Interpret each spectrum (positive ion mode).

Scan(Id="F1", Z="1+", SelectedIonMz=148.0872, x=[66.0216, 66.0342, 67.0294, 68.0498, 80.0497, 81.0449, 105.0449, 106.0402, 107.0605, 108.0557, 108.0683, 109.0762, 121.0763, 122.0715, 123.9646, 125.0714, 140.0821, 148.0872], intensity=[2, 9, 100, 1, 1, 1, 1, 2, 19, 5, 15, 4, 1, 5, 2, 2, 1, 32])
Composition C8H10N3+; not identified further. (p = 1.00). Retention time: 7.4 min.
Assigned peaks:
  148.0872 C8H10N3+ precursor
  122.0715 C6H8N3+ (C2H2 lost)
  109.0762 C6H9N2+ (C2HN lost)
  108.0683 C6H8N2+•
  108.0557 C5H6N3+ (C3H4 lost)
  107.0605 C6H7N2+ (C2H3N lost)
  67.0294 C3H3N2+ (C5H7N lost)
  66.0342 C4H4N+ (C4H6N2 lost)
Ranked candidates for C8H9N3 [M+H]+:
  5,7-dimethylimidazo[1,2-a]pyrimidine, Cc1cc(C)n2ccnc2n1 0.19
  something else 0.81

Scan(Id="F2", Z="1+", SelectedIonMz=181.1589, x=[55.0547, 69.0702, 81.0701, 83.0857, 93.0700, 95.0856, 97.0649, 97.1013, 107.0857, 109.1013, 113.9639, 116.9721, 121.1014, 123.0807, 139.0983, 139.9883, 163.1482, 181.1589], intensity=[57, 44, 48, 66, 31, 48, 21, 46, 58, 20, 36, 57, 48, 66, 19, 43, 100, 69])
Formula only (level 4): ion C12H21O+; adduct uncertain. Retention time: 7.4 min.
Assigned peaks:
  181.1589 C12H21O+ precursor
  163.1482 C12H19+ (H2O lost)
  123.0807 C8H11O+ (C4H10 lost)
  121.1014 C9H13+ (C3H8O lost)
  109.1013 C8H13+ (C4H8O lost)
  107.0857 C8H11+ (C4H10O lost)
  97.1013 C7H13+ (C5H8O lost)
  97.0649 C6H9O+ (C6H12 lost)
  95.0856 C7H11+ (C5H10O lost)
  93.0700 C7H9+ (C5H12O lost)
  83.0857 C6H11+ (C6H10O lost)
  81.0701 C6H9+
  69.0702 C5H9+
  55.0547 C4H7+

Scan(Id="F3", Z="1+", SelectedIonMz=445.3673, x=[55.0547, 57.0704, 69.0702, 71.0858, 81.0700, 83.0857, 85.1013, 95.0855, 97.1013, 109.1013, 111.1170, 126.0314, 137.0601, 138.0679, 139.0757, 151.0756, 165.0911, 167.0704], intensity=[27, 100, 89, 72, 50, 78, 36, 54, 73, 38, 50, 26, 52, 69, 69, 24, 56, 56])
Composition C29H49O3+; not identified further. (p = 0.98). Retention time: 7.4 min.
Assigned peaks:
  167.0704 C9H11O3+
  165.0911 C10H13O2+
  151.0756 C9H11O2+
  139.0757 C8H11O2+
  138.0679 C8H10O2+•
  137.0601 C8H9O2+
  126.0314 C6H6O3+•
  111.1170 C8H15+
  109.1013 C8H13+
  97.1013 C7H13+
  95.0855 C7H11+
  85.1013 C6H13+
  83.0857 C6H11+
  81.0700 C6H9+
  71.0858 C5H11+
  69.0702 C5H9+
  57.0704 C4H9+
  55.0547 C4H7+

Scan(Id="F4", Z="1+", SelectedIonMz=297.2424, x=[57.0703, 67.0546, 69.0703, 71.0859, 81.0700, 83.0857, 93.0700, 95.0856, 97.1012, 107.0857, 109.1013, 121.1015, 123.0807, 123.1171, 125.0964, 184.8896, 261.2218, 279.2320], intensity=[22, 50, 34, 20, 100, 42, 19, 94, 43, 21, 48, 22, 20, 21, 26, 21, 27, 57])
Composition C18H33O3+; not identified further. (p = 1.00). Retention time: 7.4 min.
Assigned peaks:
  279.2320 C18H31O2+ (H2O lost)
  261.2218 C18H29O+ (2 H2O lost)
  125.0964 C8H13O+
  123.1171 C9H15+
  123.0807 C8H11O+
  121.1015 C9H13+
  109.1013 C8H13+
  107.0857 C8H11+
  97.1012 C7H13+
  95.0856 C7H11+
  93.0700 C7H9+
  83.0857 C6H11+
  81.0700 C6H9+
  71.0859 C5H11+
  69.0703 C5H9+
  67.0546 C5H7+
  57.0703 C4H9+

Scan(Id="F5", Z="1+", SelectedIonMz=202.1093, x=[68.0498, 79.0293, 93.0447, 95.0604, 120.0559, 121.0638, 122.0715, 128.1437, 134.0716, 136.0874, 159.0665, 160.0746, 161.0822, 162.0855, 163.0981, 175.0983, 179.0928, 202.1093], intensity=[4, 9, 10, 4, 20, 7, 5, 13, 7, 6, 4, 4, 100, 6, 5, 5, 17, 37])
Composition C10H12N5+; not identified further. (p = 0.99). Retention time: 7.4 min.
Assigned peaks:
  202.1093 C10H12N5+ precursor
  175.0983 C9H11N4+ (HCN lost)
  163.0981 C8H11N4+ (C2HN lost)
  161.0822 C8H9N4+ (C2H3N lost)
  136.0874 C7H10N3+ (C3H2N2 lost)
  134.0716 C7H8N3+ (C3H4N2 lost)
  122.0715 C6H8N3+ (C4H4N2 lost)
  120.0559 C6H6N3+ (C4H6N2 lost)
  93.0447 C5H5N2+
  79.0293 C4H3N2+
  68.0498 C4H6N+

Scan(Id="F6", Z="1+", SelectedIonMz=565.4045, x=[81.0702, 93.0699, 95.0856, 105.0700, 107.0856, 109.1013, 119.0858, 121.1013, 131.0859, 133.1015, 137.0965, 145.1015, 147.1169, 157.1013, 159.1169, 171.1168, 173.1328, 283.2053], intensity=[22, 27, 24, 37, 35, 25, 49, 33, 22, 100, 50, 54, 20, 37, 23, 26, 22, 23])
Ion C40H53O2+, likely [M+H]+ of C40H52O2; structure open. Likely class: Prenol lipids. (p = 0.97). Retention time: 7.4 min.
Assigned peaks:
  283.2053 C20H27O+
  173.1328 C13H17+
  171.1168 C13H15+
  159.1169 C12H15+
  157.1013 C12H13+
  147.1169 C11H15+
  145.1015 C11H13+
  137.0965 C9H13O+
  133.1015 C10H13+
  131.0859 C10H11+
  121.1013 C9H13+
  119.0858 C9H11+
  109.1013 C8H13+
  107.0856 C8H11+
  105.0700 C8H9+
  95.0856 C7H11+
  93.0699 C7H9+
  81.0702 C6H9+
Ranked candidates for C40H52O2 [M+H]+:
  CC(C#CC1=C(C)CC(O)CC1(C)C)=CC=CC(C)=CC=CC=C(C)C=CC=C(C)C#CC1C(C)=CC(O)CC1(C)C 0.16
  something else 0.84

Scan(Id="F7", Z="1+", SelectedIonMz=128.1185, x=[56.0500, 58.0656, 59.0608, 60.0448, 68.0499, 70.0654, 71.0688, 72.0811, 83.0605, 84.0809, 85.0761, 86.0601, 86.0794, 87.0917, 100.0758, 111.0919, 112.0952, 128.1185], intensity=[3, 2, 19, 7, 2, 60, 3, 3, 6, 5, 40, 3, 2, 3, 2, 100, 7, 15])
Composition C6H14N3+; not identified further. (p = 1.00). Retention time: 7.4 min.
Assigned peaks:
  128.1185 C6H14N3+ precursor
  111.0919 C6H11N2+ (NH3 lost)
  85.0761 C4H9N2+ (C2H5N lost)
  84.0809 C5H10N+ (CH4N2 lost)
  83.0605 C4H7N2+ (C2H7N lost)
  70.0654 C4H8N+ (C2H6N2 lost)
  59.0608 C2H7N2+ (C4H7N lost)
Ranked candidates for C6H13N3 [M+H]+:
  2-(2-methyl-4,5-dihydroimidazol-1-yl)ethanamine, CC1=NCCN1CCN 0.10
  something else 0.90

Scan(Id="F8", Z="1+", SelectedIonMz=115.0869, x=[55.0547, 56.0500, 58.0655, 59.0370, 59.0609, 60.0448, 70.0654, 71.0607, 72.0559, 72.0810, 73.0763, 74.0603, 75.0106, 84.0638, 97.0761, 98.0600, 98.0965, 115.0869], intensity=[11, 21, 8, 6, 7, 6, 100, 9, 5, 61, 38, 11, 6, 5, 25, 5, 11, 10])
Ion C5H11N2O+, likely [M+H]+ of C5H10N2O; structure open. (p = 0.90). Retention time: 7.4 min.
Assigned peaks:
  115.0869 C5H11N2O+ precursor
  98.0600 C5H8NO+ (NH3 lost)
  97.0761 C5H9N2+ (H2O lost)
  74.0603 C3H8NO+ (C2H3N lost)
  73.0763 C3H9N2+ (C2H2O lost)
  72.0810 C4H10N+ (HNCO lost)
  71.0607 C3H7N2+ (C2H4O lost)
  70.0654 C4H8N+ (CH3NO lost)
  60.0448 C2H6NO+ (C3H5N lost)
  59.0609 C2H7N2+ (C3H4O lost)
  58.0655 C3H8N+ (C2H3NO lost)
  56.0500 C3H6N+ (C2H5NO lost)
  55.0547 C4H7+ (CH4N2O lost)

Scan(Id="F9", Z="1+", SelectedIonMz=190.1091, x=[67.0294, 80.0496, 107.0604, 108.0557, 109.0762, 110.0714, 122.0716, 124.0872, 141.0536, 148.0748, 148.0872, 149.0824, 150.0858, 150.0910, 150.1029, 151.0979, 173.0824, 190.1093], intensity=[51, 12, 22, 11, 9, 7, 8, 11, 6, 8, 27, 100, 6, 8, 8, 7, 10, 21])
Composition C9H12N5+; not identified further. (p = 0.99). Retention time: 7.5 min.
Assigned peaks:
  190.1093 C9H12N5+ precursor
  173.0824 C9H9N4+ (NH3 lost)
  151.0979 C7H11N4+ (C2HN lost)
  150.1029 C8H12N3+ (CN2 lost)
  149.0824 C7H9N4+ (C2H3N lost)
  148.0872 C8H10N3+ (CH2N2 lost)
  124.0872 C6H10N3+ (C3H2N2 lost)
  122.0716 C6H8N3+ (C3H4N2 lost)
  110.0714 C5H8N3+ (C4H4N2 lost)
  109.0762 C6H9N2+ (C3H3N3 lost)
  108.0557 C5H6N3+ (C4H6N2 lost)
  107.0604 C6H7N2+ (C3H5N3 lost)
  80.0496 C5H6N+
  67.0294 C3H3N2+

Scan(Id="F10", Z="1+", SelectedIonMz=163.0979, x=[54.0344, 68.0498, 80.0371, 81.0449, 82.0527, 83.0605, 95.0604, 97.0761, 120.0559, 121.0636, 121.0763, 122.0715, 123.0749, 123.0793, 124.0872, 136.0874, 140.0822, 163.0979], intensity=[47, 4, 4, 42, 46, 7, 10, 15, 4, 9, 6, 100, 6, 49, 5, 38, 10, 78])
Composition C8H11N4+; not identified further. (p = 1.00). Retention time: 7.5 min.
Assigned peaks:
  163.0979 C8H11N4+ precursor
  136.0874 C7H10N3+ (HCN lost)
  124.0872 C6H10N3+ (C2HN lost)
  123.0793 C6H9N3+•
  122.0715 C6H8N3+ (C2H3N lost)
  121.0763 C7H9N2+ (CH2N2 lost)
  97.0761 C5H9N2+ (C3H2N2 lost)
  95.0604 C5H7N2+ (C3H4N2 lost)
  83.0605 C4H7N2+ (C4H4N2 lost)
  81.0449 C4H5N2+ (C4H6N2 lost)
  54.0344 C3H4N+

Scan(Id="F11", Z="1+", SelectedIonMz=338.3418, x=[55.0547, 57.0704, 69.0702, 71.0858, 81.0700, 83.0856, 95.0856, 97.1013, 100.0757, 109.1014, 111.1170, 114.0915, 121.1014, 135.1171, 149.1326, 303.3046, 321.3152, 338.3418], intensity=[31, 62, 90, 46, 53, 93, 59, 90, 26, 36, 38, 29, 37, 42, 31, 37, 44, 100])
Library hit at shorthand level: FA 22:1 amide | C22H43NO | [M+H]+. Belongs to fatty acid amide. Retention time: 7.5 min.
Assigned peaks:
  338.3418 C22H44NO+ precursor
  321.3152 C22H41O+ (NH3 lost)
  303.3046 C22H39+ (H2O + NH3 lost)
  149.1326 C11H17+
  135.1171 C10H15+
  121.1014 C9H13+
  114.0915 C6H12NO+
  111.1170 C8H15+
  109.1014 C8H13+
  100.0757 C5H10NO+
  97.1013 C7H13+
  95.0856 C7H11+
  83.0856 C6H11+
  81.0700 C6H9+
  71.0858 C5H11+
  69.0702 C5H9+
  57.0704 C4H9+
  55.0547 C4H7+

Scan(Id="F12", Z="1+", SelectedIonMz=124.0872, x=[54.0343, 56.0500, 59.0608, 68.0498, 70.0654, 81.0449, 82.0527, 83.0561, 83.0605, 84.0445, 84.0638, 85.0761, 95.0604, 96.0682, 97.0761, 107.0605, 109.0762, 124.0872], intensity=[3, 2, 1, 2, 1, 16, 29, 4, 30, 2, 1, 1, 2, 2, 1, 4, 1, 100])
Composition C6H10N3+; not identified further. (p = 1.00). Retention time: 7.5 min.
Assigned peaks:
  124.0872 C6H10N3+ precursor
  107.0605 C6H7N2+ (NH3 lost)
  97.0761 C5H9N2+ (HCN lost)
  95.0604 C5H7N2+ (CH3N lost)
  83.0605 C4H7N2+ (C2H3N lost)
  81.0449 C4H5N2+ (C2H5N lost)
  68.0498 C4H6N+ (C2H4N2 lost)
  56.0500 C3H6N+ (C3H4N2 lost)
  54.0343 C3H4N+ (C3H6N2 lost)

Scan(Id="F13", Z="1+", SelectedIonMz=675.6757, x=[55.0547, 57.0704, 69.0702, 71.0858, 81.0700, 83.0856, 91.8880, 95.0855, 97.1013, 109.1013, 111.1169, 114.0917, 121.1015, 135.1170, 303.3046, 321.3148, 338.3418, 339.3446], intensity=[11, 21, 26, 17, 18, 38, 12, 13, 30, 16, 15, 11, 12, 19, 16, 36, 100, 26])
Composition C44H87N2O2+; not identified further. Likely class: Fatty Acyls. (p = 0.99). Retention time: 7.5 min.
Assigned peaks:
  338.3418 C22H44NO+
  321.3148 C22H41O+
  303.3046 C22H39+
  135.1170 C10H15+
  121.1015 C9H13+
  114.0917 C6H12NO+
  111.1169 C8H15+
  109.1013 C8H13+
  97.1013 C7H13+
  95.0855 C7H11+
  83.0856 C6H11+
  81.0700 C6H9+
  71.0858 C5H11+
  69.0702 C5H9+
  57.0704 C4H9+
  55.0547 C4H7+

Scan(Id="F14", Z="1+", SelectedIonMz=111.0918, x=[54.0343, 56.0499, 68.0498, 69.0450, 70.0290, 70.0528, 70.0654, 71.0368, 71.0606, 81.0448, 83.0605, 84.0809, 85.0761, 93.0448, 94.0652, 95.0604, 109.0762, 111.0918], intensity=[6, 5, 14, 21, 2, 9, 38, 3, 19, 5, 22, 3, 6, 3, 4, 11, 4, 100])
Composition C6H11N2+; not identified further. (p = 1.00). Retention time: 7.6 min.
Assigned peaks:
  111.0918 C6H11N2+ precursor
  95.0604 C5H7N2+ (CH4 lost)
  94.0652 C6H8N+ (NH3 lost)
  85.0761 C4H9N2+ (C2H2 lost)
  84.0809 C5H10N+ (HCN lost)
  83.0605 C4H7N2+ (C2H4 lost)
  81.0448 C4H5N2+ (C2H6 lost)
  71.0606 C3H7N2+ (C3H4 lost)
  70.0654 C4H8N+ (C2H3N lost)
  69.0450 C3H5N2+ (C3H6 lost)
  68.0498 C4H6N+ (C2H5N lost)
  56.0499 C3H6N+ (C3H5N lost)
  54.0343 C3H4N+ (C3H7N lost)

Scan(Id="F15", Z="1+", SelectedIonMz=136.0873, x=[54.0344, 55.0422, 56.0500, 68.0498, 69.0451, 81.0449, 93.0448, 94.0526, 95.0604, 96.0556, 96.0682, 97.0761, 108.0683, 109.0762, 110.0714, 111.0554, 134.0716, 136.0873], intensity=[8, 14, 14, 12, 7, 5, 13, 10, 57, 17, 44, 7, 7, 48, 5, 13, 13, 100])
Composition C7H10N3+; not identified further. (p = 0.94). Retention time: 7.6 min.
Assigned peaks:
  136.0873 C7H10N3+ precursor
  110.0714 C5H8N3+ (C2H2 lost)
  109.0762 C6H9N2+ (HCN lost)
  108.0683 C6H8N2+•
  97.0761 C5H9N2+ (C2HN lost)
  96.0556 C4H6N3+ (C3H4 lost)
  95.0604 C5H7N2+ (C2H3N lost)
  94.0526 C5H6N2+•
  93.0448 C5H5N2+ (C2H5N lost)
  81.0449 C4H5N2+ (C3H5N lost)
  69.0451 C3H5N2+ (C4H5N lost)
  68.0498 C4H6N+ (C3H4N2 lost)
  56.0500 C3H6N+ (C4H4N2 lost)
  54.0344 C3H4N+ (C4H6N2 lost)

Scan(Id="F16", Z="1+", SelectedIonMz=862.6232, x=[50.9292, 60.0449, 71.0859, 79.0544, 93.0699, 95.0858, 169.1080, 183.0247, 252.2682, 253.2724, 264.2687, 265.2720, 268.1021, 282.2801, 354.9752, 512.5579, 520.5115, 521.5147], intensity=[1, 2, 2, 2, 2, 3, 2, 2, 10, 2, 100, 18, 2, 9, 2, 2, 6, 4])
[M+H]+ of C46H87NO13. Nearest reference: Hex2Cer 18:1;O2/16:0; the fit is partial. Double-bond positions are not determined. Belongs to dihexosylceramide. Retention time: 7.7 min.
Assigned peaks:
  282.2801 C18H36NO+
  264.2687 C18H34N+
  252.2682 C17H34N+
  95.0858 C7H11+
  93.0699 C7H9+

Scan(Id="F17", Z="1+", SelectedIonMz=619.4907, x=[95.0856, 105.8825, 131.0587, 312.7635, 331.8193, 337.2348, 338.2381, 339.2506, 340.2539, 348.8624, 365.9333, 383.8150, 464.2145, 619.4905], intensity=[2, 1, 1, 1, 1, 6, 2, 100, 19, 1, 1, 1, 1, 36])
Composition C36H68NaO6+; not identified further. This ion alone may not settle the call. (p = 0.97). Retention time: 7.7 min.
Assigned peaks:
  619.4905 C36H68NaO6+ precursor
  339.2506 C18H36NaO4+
  337.2348 C18H34NaO4+

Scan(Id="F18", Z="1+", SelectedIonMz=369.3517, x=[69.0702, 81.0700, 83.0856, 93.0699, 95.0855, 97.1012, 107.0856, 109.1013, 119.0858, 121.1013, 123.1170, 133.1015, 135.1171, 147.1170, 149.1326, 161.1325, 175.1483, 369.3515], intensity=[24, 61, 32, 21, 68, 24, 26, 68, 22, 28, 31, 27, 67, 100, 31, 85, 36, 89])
Composition C27H45+; not identified further. Likely class: Steroids and steroid derivatives. (p = 1.00). Retention time: 7.7 min.
Assigned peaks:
  369.3515 C27H45+ precursor
  175.1483 C13H19+
  161.1325 C12H17+
  149.1326 C11H17+
  147.1170 C11H15+
  135.1171 C10H15+
  133.1015 C10H13+
  123.1170 C9H15+
  121.1013 C9H13+
  119.0858 C9H11+
  109.1013 C8H13+
  107.0856 C8H11+
  97.1012 C7H13+
  95.0855 C7H11+
  93.0699 C7H9+
  83.0856 C6H11+
  81.0700 C6H9+
  69.0702 C5H9+

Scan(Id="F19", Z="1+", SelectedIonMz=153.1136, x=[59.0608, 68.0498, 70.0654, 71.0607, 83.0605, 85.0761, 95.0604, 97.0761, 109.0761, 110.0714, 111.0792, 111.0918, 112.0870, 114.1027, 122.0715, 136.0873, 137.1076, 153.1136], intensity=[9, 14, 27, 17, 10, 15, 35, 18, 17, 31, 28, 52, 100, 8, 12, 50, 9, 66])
Composition C7H13N4+; not identified further. (p = 1.00). Retention time: 7.7 min.
Assigned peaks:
  153.1136 C7H13N4+ precursor
  136.0873 C7H10N3+ (NH3 lost)
  122.0715 C6H8N3+ (CH5N lost)
  114.1027 C5H12N3+ (C2HN lost)
  112.0870 C5H10N3+ (C2H3N lost)
  111.0918 C6H11N2+ (CH2N2 lost)
  110.0714 C5H8N3+ (C2H5N lost)
  109.0761 C6H9N2+ (CH4N2 lost)
  97.0761 C5H9N2+ (C2H4N2 lost)
  95.0604 C5H7N2+ (C2H6N2 lost)
  85.0761 C4H9N2+ (C3H4N2 lost)
  83.0605 C4H7N2+ (C3H6N2 lost)
  71.0607 C3H7N2+ (C4H6N2 lost)
  70.0654 C4H8N+ (C3H5N3 lost)
  68.0498 C4H6N+ (C3H7N3 lost)
  59.0608 C2H7N2+ (C5H6N2 lost)

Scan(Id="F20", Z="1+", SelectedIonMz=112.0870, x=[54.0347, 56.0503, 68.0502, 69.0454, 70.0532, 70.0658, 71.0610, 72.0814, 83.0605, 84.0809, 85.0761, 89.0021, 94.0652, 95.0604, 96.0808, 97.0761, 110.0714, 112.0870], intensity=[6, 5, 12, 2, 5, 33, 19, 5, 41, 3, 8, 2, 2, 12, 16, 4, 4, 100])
Composition C5H10N3+; not identified further. (p = 1.00). Retention time: 7.8 min.
Assigned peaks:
  112.0870 C5H10N3+ precursor
  95.0604 C5H7N2+ (NH3 lost)
  85.0761 C4H9N2+ (HCN lost)
  83.0605 C4H7N2+ (CH3N lost)
  72.0814 C4H10N+ (CN2 lost)
  71.0610 C3H7N2+ (C2H3N lost)
  70.0658 C4H8N+ (CH2N2 lost)
  69.0454 C3H5N2+ (C2H5N lost)
  68.0502 C4H6N+ (CH4N2 lost)
  56.0503 C3H6N+ (C2H4N2 lost)
  54.0347 C3H4N+ (C2H6N2 lost)

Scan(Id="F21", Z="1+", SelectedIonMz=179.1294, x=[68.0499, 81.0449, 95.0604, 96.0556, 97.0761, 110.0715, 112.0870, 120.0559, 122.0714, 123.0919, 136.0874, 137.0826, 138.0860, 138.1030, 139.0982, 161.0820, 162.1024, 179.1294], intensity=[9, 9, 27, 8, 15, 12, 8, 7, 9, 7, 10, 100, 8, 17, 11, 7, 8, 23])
Composition C9H15N4+; not identified further. (p = 1.00). Retention time: 7.8 min.
Assigned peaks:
  179.1294 C9H15N4+ precursor
  162.1024 C9H12N3+ (NH3 lost)
  139.0982 C6H11N4+ (C3H4 lost)
  138.1030 C7H12N3+ (C2H3N lost)
  137.0826 C6H9N4+ (C3H6 lost)
  136.0874 C7H10N3+ (C2H5N lost)
  123.0919 C7H11N2+ (C2H4N2 lost)
  122.0714 C6H8N3+ (C3H7N lost)
  120.0559 C6H6N3+ (C3H9N lost)
  112.0870 C5H10N3+ (C4H5N lost)
  110.0715 C5H8N3+ (C4H7N lost)
  97.0761 C5H9N2+ (C4H6N2 lost)
  96.0556 C4H6N3+ (C5H9N lost)
  95.0604 C5H7N2+ (C4H8N2 lost)
  81.0449 C4H5N2+ (C5H10N2 lost)
  68.0499 C4H6N+

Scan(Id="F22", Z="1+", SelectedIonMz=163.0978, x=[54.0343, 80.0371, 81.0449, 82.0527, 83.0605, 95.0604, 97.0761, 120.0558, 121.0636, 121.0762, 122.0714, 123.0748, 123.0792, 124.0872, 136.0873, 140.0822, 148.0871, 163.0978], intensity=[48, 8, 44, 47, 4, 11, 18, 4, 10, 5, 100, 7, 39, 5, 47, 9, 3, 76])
Composition C8H11N4+; not identified further. (p = 1.00). Retention time: 7.8 min.
Assigned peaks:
  163.0978 C8H11N4+ precursor
  136.0873 C7H10N3+ (HCN lost)
  124.0872 C6H10N3+ (C2HN lost)
  123.0792 C6H9N3+•
  122.0714 C6H8N3+ (C2H3N lost)
  121.0762 C7H9N2+ (CH2N2 lost)
  121.0636 C6H7N3+•
  97.0761 C5H9N2+ (C3H2N2 lost)
  95.0604 C5H7N2+ (C3H4N2 lost)
  83.0605 C4H7N2+ (C4H4N2 lost)
  81.0449 C4H5N2+ (C4H6N2 lost)
  54.0343 C3H4N+

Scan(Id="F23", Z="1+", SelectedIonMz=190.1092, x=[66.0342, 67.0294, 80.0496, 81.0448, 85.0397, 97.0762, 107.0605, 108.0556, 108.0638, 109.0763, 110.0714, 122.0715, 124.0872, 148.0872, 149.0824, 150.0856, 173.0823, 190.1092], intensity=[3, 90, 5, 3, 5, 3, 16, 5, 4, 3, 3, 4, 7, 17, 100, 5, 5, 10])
Composition C9H12N5+; not identified further. (p = 0.99). Retention time: 7.9 min.
Assigned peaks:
  190.1092 C9H12N5+ precursor
  173.0823 C9H9N4+ (NH3 lost)
  149.0824 C7H9N4+ (C2H3N lost)
  148.0872 C8H10N3+ (CH2N2 lost)
  124.0872 C6H10N3+ (C3H2N2 lost)
  108.0556 C5H6N3+ (C4H6N2 lost)
  107.0605 C6H7N2+ (C3H5N3 lost)
  80.0496 C5H6N+
  67.0294 C3H3N2+

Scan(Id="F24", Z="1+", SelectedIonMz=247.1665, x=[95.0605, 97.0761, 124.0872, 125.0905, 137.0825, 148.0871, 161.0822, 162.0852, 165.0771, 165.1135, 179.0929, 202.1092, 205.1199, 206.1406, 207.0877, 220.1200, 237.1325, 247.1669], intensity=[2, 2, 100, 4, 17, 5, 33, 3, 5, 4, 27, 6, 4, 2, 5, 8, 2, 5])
Composition C12H19N6+; not identified further. (p = 0.97). Retention time: 7.9 min.
Assigned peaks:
  247.1669 C12H19N6+ precursor
  202.1092 C10H12N5+ (C2H7N lost)
  161.0822 C8H9N4+ (C4H10N2 lost)
  148.0871 C8H10N3+ (C4H9N3 lost)
  137.0825 C6H9N4+
  124.0872 C6H10N3+

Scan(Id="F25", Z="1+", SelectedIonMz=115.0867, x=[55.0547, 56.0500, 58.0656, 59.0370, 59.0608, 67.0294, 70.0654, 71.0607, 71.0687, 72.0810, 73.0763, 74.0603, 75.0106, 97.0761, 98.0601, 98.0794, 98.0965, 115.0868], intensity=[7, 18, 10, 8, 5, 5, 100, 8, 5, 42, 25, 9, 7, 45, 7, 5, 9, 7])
Ion C5H11N2O+, likely [M+H]+ of C5H10N2O; structure open. (p = 0.90). Retention time: 7.9 min.
Assigned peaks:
  115.0868 C5H11N2O+ precursor
  98.0601 C5H8NO+ (NH3 lost)
  97.0761 C5H9N2+ (H2O lost)
  74.0603 C3H8NO+ (C2H3N lost)
  73.0763 C3H9N2+ (C2H2O lost)
  72.0810 C4H10N+ (HNCO lost)
  71.0607 C3H7N2+ (C2H4O lost)
  70.0654 C4H8N+ (CH3NO lost)
  67.0294 C3H3N2+ (C2H8O lost)
  59.0608 C2H7N2+ (C3H4O lost)
  58.0656 C3H8N+ (C2H3NO lost)
  56.0500 C3H6N+ (C2H5NO lost)
  55.0547 C4H7+ (CH4N2O lost)

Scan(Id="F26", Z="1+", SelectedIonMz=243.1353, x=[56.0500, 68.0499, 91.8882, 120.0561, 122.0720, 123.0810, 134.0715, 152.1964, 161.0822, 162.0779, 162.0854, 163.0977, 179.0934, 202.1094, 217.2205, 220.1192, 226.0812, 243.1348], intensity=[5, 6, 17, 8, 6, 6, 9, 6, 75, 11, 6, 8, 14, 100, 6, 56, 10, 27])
Composition C12H15N6+; not identified further. This ion alone may not settle the call. (p = 0.97). Retention time: 8.0 min.
Assigned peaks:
  243.1348 C12H15N6+ precursor
  202.1094 C10H12N5+ (C2H3N lost)
  163.0977 C8H11N4+ (C4H4N2 lost)
  162.0779 C7H8N5+ (C5H7N lost)
  161.0822 C8H9N4+ (C4H6N2 lost)
  134.0715 C7H8N3+
  122.0720 C6H8N3+
  120.0561 C6H6N3+
  68.0499 C4H6N+
  56.0500 C3H6N+

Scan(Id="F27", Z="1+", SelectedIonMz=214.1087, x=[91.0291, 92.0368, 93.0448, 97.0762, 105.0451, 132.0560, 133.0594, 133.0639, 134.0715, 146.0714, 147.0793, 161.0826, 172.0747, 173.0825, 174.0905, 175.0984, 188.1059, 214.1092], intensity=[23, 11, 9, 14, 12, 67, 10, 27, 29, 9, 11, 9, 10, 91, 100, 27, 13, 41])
Composition C11H12N5+; not identified further. (p = 0.96). Retention time: 8.0 min.
Assigned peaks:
  214.1092 C11H12N5+ precursor
  188.1059 C10H12N4+•
  175.0984 C9H11N4+ (C2HN lost)
  174.0905 C9H10N4+•
  173.0825 C9H9N4+ (C2H3N lost)
  161.0826 C8H9N4+ (C3H3N lost)
  147.0793 C8H9N3+•
  146.0714 C8H8N3+ (C3H4N2 lost)
  134.0715 C7H8N3+ (C4H4N2 lost)
  133.0639 C7H7N3+•
  132.0560 C7H6N3+ (C4H6N2 lost)
  105.0451 C6H5N2+
  97.0762 C5H9N2+
  93.0448 C5H5N2+
  92.0368 C5H4N2+•
  91.0291 C5H3N2+

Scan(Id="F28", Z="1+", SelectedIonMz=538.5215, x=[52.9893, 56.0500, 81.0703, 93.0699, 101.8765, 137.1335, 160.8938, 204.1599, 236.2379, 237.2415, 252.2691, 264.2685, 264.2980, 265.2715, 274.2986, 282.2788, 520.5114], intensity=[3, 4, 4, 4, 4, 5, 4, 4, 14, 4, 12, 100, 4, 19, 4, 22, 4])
Cer 18:1;O2/16:0, C34H67NO3, [M+H]+; ceramide by its class-specific fragments. Double-bond positions are not determined. Retention time: 8.0 min.
Assigned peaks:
  282.2788 C18H36NO+
  264.2685 C18H34N+
  252.2691 C17H34N+
  236.2379 C16H30N+
  137.1335 C10H17+
  93.0699 C7H9+
  56.0500 C3H6N+

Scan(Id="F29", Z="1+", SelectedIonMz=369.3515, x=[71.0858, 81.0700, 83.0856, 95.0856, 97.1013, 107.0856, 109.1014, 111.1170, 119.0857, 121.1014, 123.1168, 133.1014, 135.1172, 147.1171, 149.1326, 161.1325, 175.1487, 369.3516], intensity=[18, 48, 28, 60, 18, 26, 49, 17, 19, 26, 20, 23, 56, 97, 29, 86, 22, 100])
Composition C27H45+; not identified further. Likely class: Steroids and steroid derivatives. (p = 1.00). Retention time: 8.0 min.
Assigned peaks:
  369.3516 C27H45+ precursor
  175.1487 C13H19+
  161.1325 C12H17+
  149.1326 C11H17+
  147.1171 C11H15+
  135.1172 C10H15+
  133.1014 C10H13+
  123.1168 C9H15+
  121.1014 C9H13+
  119.0857 C9H11+
  111.1170 C8H15+
  109.1014 C8H13+
  107.0856 C8H11+
  97.1013 C7H13+
  95.0856 C7H11+
  83.0856 C6H11+
  81.0700 C6H9+
  71.0858 C5H11+

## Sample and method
Sample origin: Homo sapiens
Instrument: Q Exactive
Study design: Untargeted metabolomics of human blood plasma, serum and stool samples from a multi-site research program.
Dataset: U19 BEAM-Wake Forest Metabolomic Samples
